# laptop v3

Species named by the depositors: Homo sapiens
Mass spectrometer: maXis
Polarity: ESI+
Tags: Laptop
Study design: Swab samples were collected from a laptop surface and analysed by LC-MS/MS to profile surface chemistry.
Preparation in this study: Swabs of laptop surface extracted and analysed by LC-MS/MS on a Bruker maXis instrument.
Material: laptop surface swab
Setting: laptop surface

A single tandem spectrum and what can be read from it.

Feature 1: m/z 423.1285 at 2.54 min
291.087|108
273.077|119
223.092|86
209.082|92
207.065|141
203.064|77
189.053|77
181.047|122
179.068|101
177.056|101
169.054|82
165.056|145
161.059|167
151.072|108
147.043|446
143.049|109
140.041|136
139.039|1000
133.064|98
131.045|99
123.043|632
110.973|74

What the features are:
1 (423.1285): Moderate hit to 2-[[(2R,3S)-2-(3,4-dihydroxyphenyl)-3,5-dihydroxy-3,4-dihydro-2H-chromen-7-yl]oxy]oxane-3,4,5-triol, Oc1ccc(C2Oc3cc(OC4OCC(O)C(O)C4O)cc(O)c3CC2O)cc1O; C20H22O10 as [M+H]+. The formula is firmer than the structure. Could also be OCC1OC(Oc2cc(O)c3c(c2)OC(c2ccc(O)c(O)c2)C(O)C3)C(O)C1O.
Annotated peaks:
123.043 C7H7O2+
133.064 C9H9O+
139.039 C7H7O3+
143.049 C10H7O+
147.043 C9H7O2+
161.059 C10H9O2+
207.065 C11H11O4+
273.077 C15H13O5+
291.087 C15H15O6+
